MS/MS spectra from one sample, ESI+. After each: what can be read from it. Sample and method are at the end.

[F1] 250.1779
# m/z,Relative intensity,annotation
67.0546,15,C5H7+
69.0701,10,C5H9+
71.0494,11,C4H7O+
81.0701,30,C6H9+
93.0699,14,C7H9+
95.0855,32,C7H11+
107.0857,18,C8H11+
109.1014,20,C8H13+
121.1013,19,C9H13+
133.1014,12,C10H13+
147.1169,10,C11H15+
175.1120,10,
215.1796,10,
250.1779,100,precursor
Assignment: Ion formula C13H25NNaO2+; adduct and structure open. This ion alone may not settle the call. Estimated probability 0.91. It comes off at 4.3 min.

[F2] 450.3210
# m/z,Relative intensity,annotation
76.0396,20,C2H6NO2+
81.0701,28,C6H9+
93.0700,18,C7H9+
95.0856,21,C7H11+
99.0442,22,C5H7O2+
107.0856,21,C8H11+
109.1014,23,C8H13+
133.1016,21,C10H13+
147.0807,39,C10H11O+
161.0962,100,C11H13O+
161.1327,17,C12H17+
189.0917,22,C12H13O2+
339.2697,18,C24H35O+
414.3010,30,C26H40NO3+
Assignment: Ion formula C26H44NO5+; adduct and structure open. Likely class: Steroids and steroid derivatives. Estimated probability 1.00. It comes off at 4.3 min.

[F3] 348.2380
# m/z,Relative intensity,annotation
55.0547,9,C4H7+
81.0336,24,C5H5O+
83.0856,15,C6H11+
97.1012,47,C7H13+
107.0856,12,C8H11+
113.0598,56,C6H9O2+
125.0964,77,C8H13O+
126.0996,8,
143.1069,15,C8H15O2+
153.0911,8,C9H13O2+
171.1017,48,C9H15O3+
189.1125,100,C9H17O4+
190.1158,9,
313.2010,17,C17H29O5+
Assignment: Likely formula C17H30O6 ([M+NH4]+, ion C17H34NO6+). Likely class: Fatty Acyls. Estimated probability 0.97. It comes off at 4.4 min.

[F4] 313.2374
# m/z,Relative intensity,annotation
67.0546,77,C5H7+
81.0700,100,C6H9+
83.0856,49,C6H11+
93.0699,53,C7H9+
95.0856,95,C7H11+
97.1012,66,C7H13+
107.0856,54,C8H11+
121.1013,59,C9H13+
125.0964,91,C8H13O+
135.1172,50,C10H15+
149.0600,81,
189.1125,50,C9H17O4+
277.2168,84,C18H29O2+
295.2271,52,C18H31O3+
Assignment: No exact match. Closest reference: FA 18:2;O ([M+H]+ 297.2424), shifted by +15.9949 (+O). 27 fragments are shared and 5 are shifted. Ion C18H33O4+, neutral C18H32O4. Treat the relationship as a lead only. It comes off at 4.4 min.

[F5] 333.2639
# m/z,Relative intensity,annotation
57.0704,61,C4H9+
67.0546,71,C5H7+
69.0702,38,C5H9+
71.0858,27,C5H11+
81.0701,100,C6H9+
83.0857,29,C6H11+
93.0700,30,C7H9+
95.0856,88,C7H11+
107.0856,28,C8H11+
109.1014,70,C8H13+
121.1014,44,C9H13+
123.1170,27,C9H15+
173.1176,32,C9H17O3+
279.2320,87,C18H31O2+
Assignment: Likely formula C18H36O5 ([M+H]+, ion C18H37O5+). Likely class: Fatty Acyls. Estimated probability 0.96. It comes off at 4.4 min.
Possible structures for C18H36O5 [M+H]+ (probability): CCCCCC(O)C(O)CC(O)CCCCCCCCC(=O)O (in silico): 0.05 | 9,10,13-trihydroxystearic acid, CCCCCC(O)CCC(O)C(O)CCCCCCCC(=O)O: 0.04 | 9,12,13-trihydroxyoctadecanoic acid, CCCCCC(O)C(O)CCC(O)CCCCCCCC(=O)O (in silico): 0.03 | something else: 0.88

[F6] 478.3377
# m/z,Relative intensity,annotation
60.0449,27,C2H6NO+
69.0702,42,C5H9+
81.0700,29,C6H9+
84.0446,34,C4H6NO+
86.0602,47,C4H8NO+
89.0598,30,C4H9O2+
95.0856,28,C7H11+
97.0285,27,C5H5O2+
149.0963,35,C10H13O+
206.1026,100,C8H16NO5+
340.2844,25,C20H38NO3+
442.3172,29,C24H44NO6+
460.3272,48,C24H46NO7+
478.3377,31,precursor
Assignment: Best ion formula, uncertain: C24H48NO8+. Estimated probability 0.83. It comes off at 4.4 min.

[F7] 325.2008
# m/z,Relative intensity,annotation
57.0704,18,C4H9+
59.0496,100,C3H7O+
71.0858,19,C5H11+
81.0700,22,C6H9+
93.0699,18,C7H9+
95.0855,24,C7H11+
109.1012,21,C8H13+
137.0965,32,C9H13O+
151.1122,16,C10H15O+
191.1070,45,C12H15O2+
273.1848,24,
289.1803,43,C18H25O3+
291.1952,34,
325.2000,17,precursor
Assignment: Ion formula C18H29O5+; adduct and structure open. Estimated probability 0.93. It comes off at 4.5 min.

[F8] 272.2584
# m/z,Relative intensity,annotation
55.0547,8,C4H7+
56.0500,8,C3H6N+
57.0703,7,C4H9+
69.0702,11,C5H9+
81.0701,12,C6H9+
83.0856,11,C6H11+
95.0856,16,C7H11+
97.1013,7,C7H13+
109.1012,8,C8H13+
121.1014,8,C9H13+
224.2374,18,C15H30N+
236.2368,8,C16H30N+
254.2479,100,C16H32NO+
255.2515,18,
Assignment: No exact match. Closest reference: SPB 17:1;O2 ([M+H]+ 286.2741), shifted by -14.0157 (-CH2). 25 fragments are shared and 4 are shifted. That gives C16H33NO2 ([M+H]+). Reads as one CH2 fewer (demethylated form or lower homolog). The link is tentative. It comes off at 4.5 min.

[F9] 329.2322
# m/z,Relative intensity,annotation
67.0546,39,C5H7+
69.0702,33,C5H9+
81.0701,77,C6H9+
93.0699,39,C7H9+
95.0856,60,C7H11+
107.0857,31,C8H11+
109.1013,48,C8H13+
121.1014,54,C9H13+
125.0964,50,C8H13O+
133.1015,31,C10H13+
275.2008,44,C18H27O2+
277.2163,72,
293.2112,100,C18H29O3+
295.2275,39,
Assignment: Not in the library, but it fragments like FA 18:2;O offset by +31.9898 = +O2. 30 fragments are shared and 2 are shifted. Ion C18H33O5+, neutral C18H32O5. The link is tentative. It comes off at 4.5 min.

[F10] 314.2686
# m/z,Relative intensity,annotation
57.0704,36,C4H9+
67.0546,28,C5H7+
81.0701,53,C6H9+
83.0857,29,C6H11+
93.0699,24,C7H9+
95.0856,60,C7H11+
109.1014,46,C8H13+
121.1013,31,C9H13+
127.1120,25,C8H15O+
135.1172,30,C10H15+
149.0599,55,
261.2214,32,C18H29O+
279.2320,100,C18H31O2+
280.2355,23,
Assignment: Likely formula C18H32O3 ([M+NH4]+, ion C18H36NO3+). Estimated probability 0.93. It comes off at 4.5 min.

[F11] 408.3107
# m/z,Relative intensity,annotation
145.1014,36,C11H13+
149.1326,14,C11H17+
199.1485,8,C15H19+
201.1642,8,C15H21+
215.1794,12,C16H23+
309.2576,100,C23H33+
310.2609,28,
319.2419,8,
337.2525,23,C24H33O+
355.2631,65,C24H35O2+
356.2664,19,
373.2736,57,C24H37O3+
374.2770,16,
391.2842,15,C24H39O4+
Assignment: Formula C24H38O4, ion [M+NH4]+. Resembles 12-Ketolithocholic acid (C1(O)CCC2(C)C(CCC3C2CC(=O)C2(C)C(C(C)CCC(=O)O)CCC32)C1) but not peak for peak; possibly an isomer. It comes off at 4.6 min.

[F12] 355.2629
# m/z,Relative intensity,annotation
81.0700,8,C6H9+
95.0855,7,C7H11+
107.0856,8,C8H11+
109.1013,8,C8H13+
145.1014,54,C11H13+
147.1170,9,C11H15+
149.1326,20,C11H17+
199.1486,11,C15H19+
213.1640,8,C16H21+
215.1795,8,C16H23+
309.2576,100,C23H33+
310.2610,29,
337.2526,16,C24H33O+
355.2632,80,precursor
Assignment: Ion formula C24H35O2+; adduct and structure open. Likely class: Steroids and steroid derivatives. Estimated probability 1.00. Co-elutes with F11, which gives this ion as a fragment: possibly formed in the source. It comes off at 4.7 min.

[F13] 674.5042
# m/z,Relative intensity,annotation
57.0340,8,C3H5O+
59.0496,100,C3H7O+
69.0702,4,C5H9+
89.0598,10,C4H9O2+
115.0756,5,C6H11O2+
117.0912,29,C6H13O2+
133.0862,7,C6H13O3+
175.1333,9,C9H19O3+
Assignment: C33H68O12, seen as [M+NH4]+; assigned to PPG (11), CC(O)COC(C)COC(C)COC(C)COC(C)COC(C)COC(C)COC(C)COC(C)COC(C)COC(C)CO. Likely class: Organooxygen compounds. Estimated probability 0.92. It comes off at 4.7 min.
Possible structures for C33H68O12 [M+NH4]+ (probability): PPG (11), CC(O)COC(C)COC(C)COC(C)COC(C)COC(C)COC(C)COC(C)COC(C)COC(C)COC(C)CO: 0.92 | something else: 0.08

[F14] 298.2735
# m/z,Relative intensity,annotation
57.0704,25,C4H9+
67.0546,50,C5H7+
69.0702,42,C5H9+
81.0701,79,C6H9+
83.0857,32,C6H11+
89.0598,32,
93.0700,29,C7H9+
95.0856,74,C7H11+
97.1013,28,C7H13+
107.0857,26,C8H11+
109.1014,43,C8H13+
135.1172,23,C10H15+
280.2636,100,C18H34NO+
282.2800,25,
Assignment: Ion formula C18H36NO2+; adduct and structure open. Estimated probability 0.97. It comes off at 4.7 min.

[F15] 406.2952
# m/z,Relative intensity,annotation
145.1014,20,C11H13+
147.1171,56,C11H15+
161.1324,8,C12H17+
165.1275,8,C11H17O+
199.1485,7,C15H19+
213.1641,7,C16H21+
307.2419,13,C23H31+
325.2526,85,C23H33O+
326.2560,23,
335.2370,10,C24H31O+
353.2475,21,C24H33O2+
371.2581,100,C24H35O3+
372.2615,30,
389.2687,16,C24H37O4+
Assignment: Ion formula C24H40NO4+; adduct and structure open. Likely class: Steroids and steroid derivatives. Estimated probability 1.00. It comes off at 4.7 min.

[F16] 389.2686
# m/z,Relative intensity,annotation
145.1014,41,C11H13+
147.1170,79,C11H15+
161.1324,12,C12H17+
199.1486,14,C15H19+
213.1639,14,C16H21+
307.2420,15,C23H31+
309.2576,28,C23H33+
325.2525,100,C23H33O+
326.2559,27,
335.2368,12,C24H31O+
353.2474,27,C24H33O2+
355.2633,18,
371.2580,51,C24H35O3+
372.2614,14,
Assignment: Ion formula C24H37O4+; adduct and structure open. Likely class: Steroids and steroid derivatives. Estimated probability 1.00. It comes off at 4.7 min.

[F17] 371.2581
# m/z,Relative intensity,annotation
105.0700,11,C8H9+
145.1015,46,C11H13+
147.1171,100,C11H15+
161.1325,15,C12H17+
199.1487,16,C15H19+
211.1484,12,C16H19+
213.1642,11,C16H21+
268.2636,15,
307.2423,14,C23H31+
325.2527,73,C23H33O+
326.2562,23,
353.2478,14,C24H33O2+
355.2635,12,
371.2582,22,precursor
Assignment: Ion formula C24H35O3+; adduct and structure open. Likely class: Steroids and steroid derivatives. Estimated probability 1.00. It comes off at 4.8 min.

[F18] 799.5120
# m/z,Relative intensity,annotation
411.2508,100,C24H36NaO4+
412.2542,25,
413.2663,12,C24H38NaO4+
Assignment: Ion formula C48H72NaO8+; adduct and structure open. Likely class: Steroids and steroid derivatives. Estimated probability 1.00. It comes off at 4.8 min.

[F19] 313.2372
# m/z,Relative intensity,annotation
67.0546,44,C5H7+
81.0700,52,C6H9+
93.0699,33,C7H9+
95.0856,43,C7H11+
97.1013,47,C7H13+
107.0857,36,C8H11+
109.1014,43,C8H13+
121.1014,32,C9H13+
125.0964,42,C8H13O+
133.1015,34,C10H13+
149.0599,36,
277.2163,94,C18H29O2+
279.2322,39,
295.2270,100,C18H31O3+
Assignment: Level 3: related to FA 18:2;O, with +O (+15.9949 Da). 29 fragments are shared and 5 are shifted. That gives C18H32O4 ([M+H]+). The formula is firmer than the structure. It comes off at 4.8 min.

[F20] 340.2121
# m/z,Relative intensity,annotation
71.0858,7,C5H11+
93.0699,5,C7H9+
139.0757,6,C8H11O2+
157.0860,4,C8H13O3+
167.1068,4,C10H15O2+
179.1070,6,C11H15O2+
221.1174,5,C13H17O3+
259.1693,100,C17H23O2+
260.1727,19,
287.1641,7,C18H23O3+
305.1746,10,C18H25O4+
323.1856,7,C18H27O5+
Assignment: Ion formula C18H30NO5+; adduct and structure open. Estimated probability 0.99. It comes off at 4.9 min.

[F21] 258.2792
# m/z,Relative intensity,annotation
55.0547,8,C4H7+
57.0704,10,C4H9+
69.0702,11,C5H9+
71.0858,12,C5H11+
83.0856,14,C6H11+
93.0699,7,
95.0854,7,C7H11+
97.1012,8,C7H13+
111.1170,5,C8H15+
168.0895,7,
179.1069,6,
240.2687,100,C16H34N+
241.2720,21,
258.2796,37,precursor
Assignment: Likely formula C16H35NO ([M+H]+, ion C16H36NO+). Estimated probability 0.96. It comes off at 4.9 min.
Possible structures for C16H35NO [M+H]+ (probability): 1-aminohexadecan-2-ol, CCCCCCCCCCCCCCC(O)CN: 0.22 | CCCCCCCCCCCCC(O)CCCN (in silico): 0.03 | something else: 0.75

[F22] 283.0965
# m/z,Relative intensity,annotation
55.0548,4,C4H7+
57.0704,5,
67.0545,5,C5H7+
69.0702,9,C5H9+
81.0700,5,C6H9+
83.0856,6,
89.0597,6,
95.0856,6,
97.1012,5,
121.1014,5,
133.0863,4,
265.0860,69,C17H13O3+
266.0894,12,
283.0966,100,precursor
Assignment: Ion formula C17H15O4+; adduct and structure open. Estimated probability 1.00. It comes off at 4.9 min.

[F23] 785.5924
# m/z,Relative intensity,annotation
81.0701,7,C6H9+
95.0856,7,C7H11+
135.1171,10,C10H15+
147.1170,6,C11H15+
149.1326,6,C11H17+
161.1325,6,C12H17+
175.1482,7,C13H19+
195.1386,9,C12H19O2+
215.1793,8,C16H23+
221.1537,6,C14H21O2+
247.1696,6,C16H23O2+
339.2686,17,C24H35O+
357.2789,100,C24H37O2+
358.2823,27,
Assignment: Ion formula C48H81O8+; adduct and structure open. Likely class: Steroids and steroid derivatives. Estimated probability 1.00. It comes off at 4.9 min.
Possible structures for C24H40O4 [2M+H]+ (probability): Deoxycholic acid, CC(CCC(=O)O)C1CCC2C3CCC4CC(O)CCC4(C)C3CC(O)C12C: 0.30 | ChenoDeoxyCholic acid, CC(CCC(=O)O)C1CCC2C3C(O)CC4CC(O)CCC4(C)C3CCC12C: 0.14 | Hyodeoxycholic acid, CC(CCC(=O)O)C1CCC2C3CC(O)C4CC(O)CCC4(C)C3CCC12C: 0.07 | 1beta,3alpha-Dihydroxy-5beta-cholan-24-oic Acid, CC(CCC(=O)O)C1CCC2C3CCC4CC(O)CC(O)C4(C)C3CCC12C: 0.04 | CC(CCC(=O)O)C1CCC2C3CCC4CC(O)CCC4(C)C3C(O)CC12C: 0.04 | something else: 0.41

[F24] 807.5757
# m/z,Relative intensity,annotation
69.0339,28,C4H5O+
89.0598,8,
155.0704,7,C8H11O3+
171.9615,4,
214.2717,4,
282.2794,6,
290.2722,4,
413.2668,19,C24H38NaO4+
414.2699,24,
415.2819,100,C24H40NaO4+
416.2855,31,
590.1306,5,
661.2522,5,
Assignment: Ion formula C48H80NaO8+; adduct and structure open. Likely class: Steroids and steroid derivatives. Estimated probability 1.00. It comes off at 5.0 min.

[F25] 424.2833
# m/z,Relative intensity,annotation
83.0857,5,C6H11+
84.0809,11,C5H10N+
155.0106,8,C3H8O5P+
252.2687,100,C17H34N+
253.2721,20,
270.2792,45,C17H36NO+
271.2827,9,
350.2455,5,C17H37NO4P+
406.2719,20,C20H41NO5P+
407.2755,5,
424.2824,19,precursor
Assignment: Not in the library, but it fragments like LPE O-16:1 offset by -14.0157 = -CH2. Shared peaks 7, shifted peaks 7. That gives C20H42NO6P ([M+H]+). Most simply one CH2 fewer (demethylated form or lower homolog), position undetermined. Treat the relationship as a lead only. It comes off at 5.1 min.

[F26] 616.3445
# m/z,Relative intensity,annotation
60.0449,17,C2H6NO+
81.0700,8,C6H9+
95.0856,9,C7H11+
122.0603,26,C7H8NO+
140.0711,18,C7H10NO2+
152.0708,16,C8H10NO2+
170.0814,9,C8H12NO3+
188.0922,43,C8H14NO4+
220.0372,13,C7H11NO5P+
284.2950,26,C18H38NO+
302.3056,26,C18H40NO2+
313.2739,100,C19H37O3+
314.2772,22,
532.3038,10,C26H47NO8P+
Assignment: Likely formula C27H54NO12P ([M+H]+, ion C27H55NO12P+). Likely class: Glycerophospholipids. Estimated probability 0.93. It comes off at 5.1 min.
Possible structures for C27H54NO12P [M+H]+ (probability): CCCCCCCCCCCCCCCC(=O)OCC(O)COP(=O)(O)OCCNCC1(O)OCC(O)C(O)C1O: 0.24 | CCCCCCCCCCCCCCCC(=O)OC(CO)COP(=O)(O)OCCNCC1(O)OCC(O)C(O)C1O: 0.09 | something else: 0.67

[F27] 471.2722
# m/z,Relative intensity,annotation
57.0704,12,C4H9+
69.0701,11,C5H9+
71.0858,12,C5H11+
81.0700,12,C6H9+
83.0857,7,C6H11+
85.1014,7,C6H13+
95.0856,15,C7H11+
98.9843,6,H4O4P+
109.1014,11,C8H13+
135.1171,5,C10H15+
155.0106,15,C3H8O5P+
299.2581,100,C18H35O3+
300.2614,19,
Assignment: [M+H]+ of LPG 15:0, C21H43O9P. Estimated probability 0.90. It comes off at 5.1 min.

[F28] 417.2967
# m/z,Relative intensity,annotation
60.0448,16,C2H6NO+
97.1012,7,C7H13+
106.0500,56,C3H8NO3+
116.0344,17,C4H6NO3+
145.0610,100,C5H9N2O3+
146.0643,6,
163.0713,7,C5H11N2O4+
165.0912,6,C10H13O2+
237.2213,19,C16H29O+
266.2479,11,C17H32NO+
284.2585,10,C17H34NO2+
312.2533,25,C18H34NO3+
381.2749,9,C21H37N2O4+
399.2853,17,C21H39N2O5+
Assignment: Likely formula C21H40N2O6 ([M+H]+, ion C21H41N2O6+). Estimated probability 1.00. It comes off at 5.1 min.
Possible structures for C21H40N2O6 [M+H]+ (probability): CCCCCCCCCCCCCC(O)CC(=O)NCC(=O)NC(CO)C(=O)O (in silico): 0.15 | CC(C)CCCCCCCCCCC(O)CC(=O)NCC(=O)NC(CO)C(=O)O (in silico): 0.06 | something else: 0.79

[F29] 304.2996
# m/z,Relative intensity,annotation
58.0656,15,C3H8N+
60.0448,4,
90.9766,11,
91.0542,50,C7H7+
92.0576,3,
95.0856,2,C7H11+
113.0599,2,
180.1022,2,
212.2376,28,C14H30N+
213.2408,4,
285.2978,3,
304.2999,100,precursor
Assignment: [M]+ of C21H38N: Benzododecinium, CCCCCCCCCCCC[N+](C)(C)Cc1ccccc1, or an isomer much like it. Likely class: Benzene and substituted derivatives. Estimated probability 0.91. It comes off at 5.2 min.
Possible structures for C21H38N [M]+ (probability): Benzododecinium, CCCCCCCCCCCC[N+](C)(C)Cc1ccccc1: 0.91 | something else: 0.09

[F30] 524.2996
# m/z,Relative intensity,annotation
55.0547,8,C4H7+
57.0704,7,C4H9+
67.0546,10,C5H7+
69.0702,17,C5H9+
81.0700,15,C6H9+
83.0857,16,C6H11+
95.0856,19,C7H11+
97.1012,12,C7H13+
109.1014,10,C8H13+
121.1014,14,C9H13+
135.1171,8,C10H15+
165.0911,17,C10H13O2+
339.2895,100,C21H39O3+
340.2928,26,
Assignment: Ion formula C24H47NO9P+; adduct and structure open. Likely class: Glycerophospholipids. Estimated probability 1.00. It comes off at 5.2 min.

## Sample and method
Source: Homo sapiens
Instrument: Q Exactive
Study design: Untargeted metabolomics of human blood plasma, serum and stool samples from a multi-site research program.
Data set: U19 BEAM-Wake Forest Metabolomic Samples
Tags: Serum, Plasma, Fecal
